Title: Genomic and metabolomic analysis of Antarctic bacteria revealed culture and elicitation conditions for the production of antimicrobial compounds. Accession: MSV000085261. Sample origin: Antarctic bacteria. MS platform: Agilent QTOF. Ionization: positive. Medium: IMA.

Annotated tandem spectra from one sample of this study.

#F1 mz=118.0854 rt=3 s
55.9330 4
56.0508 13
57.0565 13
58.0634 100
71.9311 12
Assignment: Composition C5H12NO2+; not identified further.
Annotated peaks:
- 56.0508 = C3H6N+ loss of C2H6O2
- 58.0634 = C3H8N+ loss of C2H4O2

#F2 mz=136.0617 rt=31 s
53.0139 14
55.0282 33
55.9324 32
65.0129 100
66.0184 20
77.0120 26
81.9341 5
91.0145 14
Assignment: Composition C5H6N5+; not identified further.
Annotated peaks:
- 53.0139 = C2HN2+ loss of C3H5N3
- 55.0282 = C2H3N2+ loss of C3H3N3
- 65.0129 = C3HN2+ loss of C2H5N3
- 77.0120 = C4HN2+ loss of CH5N3

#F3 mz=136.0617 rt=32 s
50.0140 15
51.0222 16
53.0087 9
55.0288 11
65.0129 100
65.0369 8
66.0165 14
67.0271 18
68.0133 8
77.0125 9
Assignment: Composition C5H6N5+; not identified further.
Annotated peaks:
- 55.0288 = C2H3N2+ loss of C3H3N3
- 65.0129 = C3HN2+ loss of C2H5N3
- 77.0125 = C4HN2+ loss of CH5N3

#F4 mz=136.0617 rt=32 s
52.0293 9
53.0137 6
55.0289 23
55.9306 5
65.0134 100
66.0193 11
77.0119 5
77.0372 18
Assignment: Composition C5H6N5+; not identified further.
Annotated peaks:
- 53.0137 = C2HN2+ loss of C3H5N3
- 55.0289 = C2H3N2+ loss of C3H3N3
- 65.0134 = C3HN2+ loss of C2H5N3
- 77.0119 = C4HN2+ loss of CH5N3

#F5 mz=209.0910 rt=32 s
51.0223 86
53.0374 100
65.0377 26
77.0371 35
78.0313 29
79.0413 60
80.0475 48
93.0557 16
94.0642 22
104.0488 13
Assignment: Ion C10H13N2O3+, likely [M+H]+ of C10H12N2O3; structure open.
Annotated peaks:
- 51.0223 = C4H3+ loss of C6H10N2O3
- 53.0374 = C4H5+ loss of C6H8N2O3
- 65.0377 = C5H5+ loss of C5H8N2O3
- 77.0371 = C6H5+ loss of C4H8N2O3
- 93.0557 = C3H9O3+ loss of C7H4N2
- 94.0642 = C6H8N+ loss of C4H5NO3
- 104.0488 = C7H6N+ loss of C3H7NO3

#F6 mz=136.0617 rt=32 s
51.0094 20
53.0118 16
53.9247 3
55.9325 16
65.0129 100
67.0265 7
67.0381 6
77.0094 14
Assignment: Composition C5H6N5+; not identified further.
Annotated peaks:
- 53.0118 = C2HN2+ loss of C3H5N3
- 65.0129 = C3HN2+ loss of C2H5N3

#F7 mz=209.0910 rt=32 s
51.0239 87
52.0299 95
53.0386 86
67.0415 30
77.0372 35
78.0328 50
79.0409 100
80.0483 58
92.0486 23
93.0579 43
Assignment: Ion C10H13N2O3+, likely [M+H]+ of C10H12N2O3; structure open.
Annotated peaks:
- 51.0239 = C4H3+ loss of C6H10N2O3
- 53.0386 = C4H5+ loss of C6H8N2O3
- 77.0372 = C6H5+ loss of C4H8N2O3
- 78.0328 = C5H4N+ loss of C5H9NO3
- 80.0483 = C5H6N+ loss of C5H7NO3
- 92.0486 = C6H6N+ loss of C4H7NO3

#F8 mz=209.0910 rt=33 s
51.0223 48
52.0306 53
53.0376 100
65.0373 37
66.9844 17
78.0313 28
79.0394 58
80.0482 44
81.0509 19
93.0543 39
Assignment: Ion C10H13N2O3+, likely [M+H]+ of C10H12N2O3; structure open.
Annotated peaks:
- 51.0223 = C4H3+ loss of C6H10N2O3
- 53.0376 = C4H5+ loss of C6H8N2O3
- 65.0373 = C5H5+ loss of C5H8N2O3
- 79.0394 = C2H7O3+ loss of C8H6N2
- 80.0482 = C5H6N+ loss of C5H7NO3
- 93.0543 = C3H9O3+ loss of C7H4N2

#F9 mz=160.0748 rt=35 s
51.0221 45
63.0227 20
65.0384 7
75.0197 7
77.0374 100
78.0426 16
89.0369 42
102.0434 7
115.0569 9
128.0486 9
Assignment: Composition C10H10NO+; not identified further.
Annotated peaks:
- 51.0221 = C4H3+ loss of C6H7NO
- 63.0227 = C5H3+ loss of C5H7NO
- 65.0384 = C5H5+ loss of C5H5NO
- 77.0374 = C6H5+ loss of C4H5NO
- 89.0369 = C7H5+ loss of C3H5NO
- 128.0486 = C9H6N+ loss of CH4O

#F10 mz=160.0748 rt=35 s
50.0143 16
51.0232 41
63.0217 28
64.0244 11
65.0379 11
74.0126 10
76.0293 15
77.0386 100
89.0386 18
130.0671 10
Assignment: Composition C10H10NO+; not identified further.
Annotated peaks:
- 51.0232 = C4H3+ loss of C6H7NO
- 63.0217 = C5H3+ loss of C5H7NO
- 65.0379 = C5H5+ loss of C5H5NO
- 77.0386 = C6H5+ loss of C4H5NO
- 89.0386 = C7H5+ loss of C3H5NO

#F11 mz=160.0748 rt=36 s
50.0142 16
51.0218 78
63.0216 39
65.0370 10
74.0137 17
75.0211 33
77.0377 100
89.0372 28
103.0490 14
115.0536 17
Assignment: Composition C10H10NO+; not identified further.
Annotated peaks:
- 51.0218 = C4H3+ loss of C6H7NO
- 63.0216 = C5H3+ loss of C5H7NO
- 65.0370 = C5H5+ loss of C5H5NO
- 77.0377 = C6H5+ loss of C4H5NO
- 89.0372 = C7H5+ loss of C3H5NO
- 115.0536 = C9H7+ loss of CH3NO

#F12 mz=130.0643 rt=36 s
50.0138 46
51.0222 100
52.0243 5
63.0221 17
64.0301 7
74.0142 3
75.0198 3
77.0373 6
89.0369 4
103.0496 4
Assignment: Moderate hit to Quinoline, c1ccc2ncccc2c1; C9H7N as [M+H]+. The formula is firmer than the structure.
Annotated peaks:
- 51.0222 = C4H3+ loss of C5H5N
- 63.0221 = C5H3+ loss of C4H5N
- 77.0373 = C6H5+ loss of C3H3N
